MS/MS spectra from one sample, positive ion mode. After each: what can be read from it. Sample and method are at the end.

Spectrum(Title="S1", PrecursorMz=158.1542, PrecursorCharge="1+", Mz=[102.0905,106.9936,116.9747,158.1544], y=[102,19,43,999], assignment=["C5H12NO+ (loss of C4H8)","","","precursor"])
ID: Likely formula C9H19NO ([M+H]+, ion C9H20NO+). Estimated probability 0.93. Retention time: 5.7 min.

Spectrum(Title="S2", PrecursorMz=768.5866, PrecursorCharge="1+", Mz=[161.1206,184.0739,332.1843,345.2144,388.2473,482.3559,519.3654,614.4380,615.4487,738.5393,764.5421,765.6405,766.5714,768.5877], y=[53,999,115,67,57,52,73,43,66,46,56,51,187,307], assignment=["","C5H15NO4P+","","","","","","","","C42H77NO7P+ (loss of C2H6)","","","","precursor"])
ID: Lipid: PC O-36:4 (C44H82NO7P, [M+H]+). Retention time: 11.1 min.

Spectrum(Title="S3", PrecursorMz=579.2888, PrecursorCharge="1+", Mz=[292.1033,299.1574,299.1946,301.1409,302.1451,303.2299,304.1488,337.1055,343.2250,416.7794,577.3667], y=[38,34,30,999,273,43,39,56,37,37,42], assignment=["","","","C16H22NaO4+","","C18H32NaO2+","","","","",""])
ID: The ion is C32H44NaO8+. Estimated probability 0.91. Retention time: 7.8 min.

Spectrum(Title="S4", PrecursorMz=742.5730, PrecursorCharge="1+", Mz=[124.9965,143.0120,168.0756,184.0478,184.0729,185.0764,339.2901,388.2145,400.7726,544.2206,739.5643,740.4805,740.5543,742.5739], y=[77,63,96,64,999,97,66,51,70,65,82,137,104,210], assignment=["","","","","C5H15NO4P+","","C21H39O3+","","","","","","","precursor"])
ID: [M+H]+ of PC O-34:3, C42H80NO7P (rule-based lipid annotation). Only the total of carbons and double bonds is known. Retention time: 9.7 min.

Spectrum(Title="S5", PrecursorMz=675.6743, PrecursorCharge="1+", Mz=[321.3157,338.3431,339.3463], y=[46,999,195], assignment=["C22H41O+","C22H44NO+",""])
ID: The ion is C44H87N2O2+. Class: Fatty Acyls. Estimated probability 0.99. Retention time: 10.6 min.

Spectrum(Title="S6", PrecursorMz=480.3073, PrecursorCharge="1+", Mz=[98.9842,121.1021,135.1187,198.0546,216.0614,247.2437,308.2949,339.2892,340.2946,341.2923,419.2535,462.2983,463.3042,480.3068], y=[81,67,93,96,96,142,125,999,323,79,88,272,69,458], assignment=["H4O4P+","C9H13+","","","","C18H31+","C20H38NO+","C21H39O3+","","","C21H40O6P+ (loss of C2H7NO)","C23H45NO6P+ (loss of H2O)","","precursor"])
ID: Lipid: LPE 18:1 (C23H46NO7P, [M+H]+). Double-bond position and branching are not determined. Retention time: 7.6 min.

Spectrum(Title="S7", PrecursorMz=834.5956, PrecursorCharge="1+", Mz=[125.0001,184.0737,185.0776,186.0766,239.0987,398.2903,527.2996,651.5264,652.5309,831.5476,831.6021,832.5847,832.6744,834.5948], y=[44,999,59,32,31,30,32,92,42,49,39,170,36,173], assignment=["C2H6O4P+","C5H15NO4P+","","","","","","","","","","","","precursor"])
ID: PC 40:6, C48H84NO8P, [M+H]+; phosphatidylcholine by its class-specific fragments. Only the total of carbons and double bonds is known. Retention time: 10.0 min.

Spectrum(Title="S8", PrecursorMz=744.4617, PrecursorCharge="1+", Mz=[124.9975,168.0795,184.0742,185.0769,254.1590,300.1585,336.1771,379.2256,491.3449,492.3514,684.4509,685.4631,742.5837,744.4653], y=[115,168,720,140,124,156,160,121,137,105,224,140,115,999], assignment=["","C5H15NO3P+","C5H15NO4P+","","","","C25H22N+","","","","","","","precursor"])
ID: phosphatidylcholine; PC 34:9; C42H66NO8P; [M+H]+. Retention time: 10.5 min.

Spectrum(Title="S9", PrecursorMz=718.4840, PrecursorCharge="1+", Mz=[184.0751,236.0877,379.2779,394.2213,506.3231,506.3573,524.3594,546.3428,551.2712,636.4980,658.4678,663.4076,715.5216,718.4874], y=[254,129,132,285,167,150,150,141,161,212,216,129,174,999], assignment=["","","","","C25H49NO7P+","C26H53NO6P+","","","","C41H66NO4+ (loss of H3O3P)","","","","precursor"])
ID: Formula only (level 4): ion C41H69NO7P+; adduct uncertain. Retention time: 11.2 min.

Spectrum(Title="S10", PrecursorMz=834.5975, PrecursorCharge="1+", Mz=[184.0739,261.2318,328.2036,379.1626,477.3159,478.3197,560.3862,651.5393,653.5443,831.5396,832.2313,832.5834,832.6602,834.6014], y=[999,42,44,51,96,51,99,102,48,90,51,118,64,403], assignment=["C5H15NO4P+","","C17H31NO3P+","","C28H46O4P+","","C33H55NO4P+","C43H71O4+","","","","","","precursor"])
ID: Lipid: PC 40:6 (C48H84NO8P, [M+H]+). Retention time: 10.3 min.

Spectrum(Title="S11", PrecursorMz=762.5468, PrecursorCharge="1+", Mz=[168.0836,184.0732,185.0445,185.0773,272.1653,300.1696,319.1700,346.1638,364.1689,420.2393,477.2915,758.5867,760.6010,762.5477], y=[35,405,42,42,35,51,36,86,44,42,38,43,56,999], assignment=["","C5H15NO4P+","","","C17H22NO2+","","","","","","","","","precursor"])
ID: ether phosphatidylcholine; PC O-36:7; C44H76NO7P; [M+H]+. Retention time: 11.0 min.

Spectrum(Title="S12", PrecursorMz=266.2473, PrecursorCharge="1+", Mz=[93.0698,95.0862,121.0976,122.0963,125.0826,126.0913,151.1493,209.1913,210.1934,236.2043,248.2383,249.2211,264.2344,266.2487], y=[56,75,51,127,67,194,52,296,49,48,60,67,50,999], assignment=["C7H9+","C7H11+","","C8H12N+","","C7H12NO+","C11H19+","C14H25O+ (loss of C3H7N)","","","C17H30N+ (loss of H2O)","C17H29O+ (loss of NH3)","","precursor"])
ID: The ion is C17H32NO+. Estimated probability 0.97. Retention time: 8.0 min.

Spectrum(Title="S13", PrecursorMz=742.5723, PrecursorCharge="1+", Mz=[184.0741,185.0742,259.0925,311.2950,337.1105,379.3563,381.3009,465.3155,491.3472,551.3630,713.5054,714.5038,740.5237,742.5725], y=[999,97,96,97,90,84,84,92,96,106,156,100,229,185], assignment=["C5H15NO4P+","","C8H20O7P+","C20H39O2+","","C25H47O2+","C23H41O4+","","C26H52O6P+","","","","","precursor"])
ID: [M+H]+ of PC O-34:3, C42H80NO7P (rule-based lipid annotation). Retention time: 10.2 min.

Spectrum(Title="S14", PrecursorMz=483.3421, PrecursorCharge="1+", Mz=[159.1182,227.1435,227.1803,228.1498,319.2426,337.2514,338.2542,412.2839,413.2853,430.2951,431.2972,448.3046,466.3154,467.3157], y=[199,194,210,174,284,461,380,999,473,844,471,217,532,277], assignment=["C12H15+","C16H19O+","C17H23+","","C24H31+","","C16H36NO6+","C26H38NO3+ (loss of H9NO3)","","C26H40NO4+ (loss of 2 H2O + NH3)","","C26H42NO5+ (loss of H2O + NH3)","C26H44NO6+ (loss of NH3)","C25H43N2O6+ (loss of CH4)"])
ID: [M+NH4]+ of C26H43NO6: glycocholic acid, CC(CCC(=O)NCC(=O)O)C1CCC2C3C(O)CC4CC(O)CCC4(C)C3CC(O)C12C, or an isomer much like it. Class: Steroids and steroid derivatives. Estimated probability 0.92. Retention time: 5.6 min.
Chance of each structure for C26H43NO6 [M+NH4]+: glycocholic acid, CC(CCC(=O)NCC(=O)O)C1CCC2C3C(O)CC4CC(O)CCC4(C)C3CC(O)C12C 0.44; CC(CCC(=O)NCC(=O)O)C1CCC2C3(O)CCC4CC(O)CCC4(C)C3CC(O)C12C 0.07; CC(CCC(=O)NCC(=O)O)C1CCC2C3CC(O)C4CC(O)CCC4(C)C3CC(O)C12C 0.04; other 0.45

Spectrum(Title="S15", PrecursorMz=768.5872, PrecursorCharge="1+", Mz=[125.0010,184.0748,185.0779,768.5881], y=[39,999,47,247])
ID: ether phosphatidylcholine; PC O-36:4; C44H82NO7P; [M+H]+. Retention time: 14.2 min.

Spectrum(Title="S16", PrecursorMz=553.4446, PrecursorCharge="1+", Mz=[107.0540,109.0642,113.1335,135.0467,137.0598,153.0553,181.0503,182.0533,199.0613,200.0660,311.1848,550.6257,551.3561,551.6312], y=[56,305,45,66,91,168,999,57,627,70,133,176,41,80], assignment=["","C7H9O+","C8H17+","","C8H9O2+","C8H9O3+","C9H9O4+","","C9H11O5+","","C17H27O5+","","",""])
ID: Likely formula C33H60O6 ([M+H]+, ion C33H61O6+). Estimated probability 0.95. Retention time: 12.0 min.
Chance of each structure for C33H60O6 [M+H]+: tris(2-ethylhexyl) cyclohexane-1,2,4-tricarboxylate, CCCCC(CC)COC(=O)C1CCC(C(=O)OCC(CC)CCCC)C(C(=O)OCC(CC)CCCC)C1 0.18; tris(2-ethylhexyl) cyclohexane-1,2,3-tricarboxylate, CCCCC(CC)COC(=O)C1CCCC(C(=O)OCC(CC)CCCC)C1C(=O)OCC(CC)CCCC 0.13; trioctyl cyclohexane-1,3,5-tricarboxylate, CCCCCCCCOC(=O)C1CC(C(=O)OCCCCCCCC)CC(C(=O)OCCCCCCCC)C1 0.06; tris(2-ethylhexyl) cyclohexane-1,3,5-tricarboxylate, CCCCC(CC)COC(=O)C1CC(C(=O)OCC(CC)CCCC)CC(C(=O)OCC(CC)CCCC)C1 0.04; tris(6-methylheptyl) cyclohexane-1,3,5-tricarboxylate, CC(C)CCCCCOC(=O)C1CC(C(=O)OCCCCCC(C)C)CC(C(=O)OCCCCCC(C)C)C1 0.03; other 0.56

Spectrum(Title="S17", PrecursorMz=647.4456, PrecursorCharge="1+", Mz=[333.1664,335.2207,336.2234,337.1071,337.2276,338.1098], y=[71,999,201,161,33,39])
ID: The ion is C36H64NaO8+. Estimated probability 0.98. Retention time: 9.4 min.

Spectrum(Title="S18", PrecursorMz=732.4624, PrecursorCharge="1+", Mz=[168.0797,184.0733,185.0795,242.1522,260.1632,291.2271,306.1722,389.2472,612.4130,672.4459,673.4502,728.4975,730.4471,732.4628], y=[103,999,92,99,105,120,156,115,99,178,125,116,247,982], assignment=["","C5H15NO4P+","","C9H25NO4P+","C16H22NO2+","","C17H24NO4+","","","","","","","precursor"])
ID: Formula only (level 4): ion C41H67NO8P+; adduct uncertain. Retention time: 10.3 min.

Spectrum(Title="S19", PrecursorMz=149.0236, PrecursorCharge="1+", Mz=[98.9188,105.0315,121.0282,133.9675,149.0237], y=[66,155,283,45,999], assignment=["","","C7H5O2+ (loss of CO)","","precursor"])
ID: The ion is C8H5O3+. Estimated probability 0.99. Retention time: 8.0 min.

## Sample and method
Source: Tunicata
MS platform: Bruker Maxis qTOF
Preparation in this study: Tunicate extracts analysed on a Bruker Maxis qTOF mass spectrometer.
Material: tunicate extract
Method: Bruker Maxis qTOF
Setting: South Africa marine collection
Study: South African Tunicate Collection
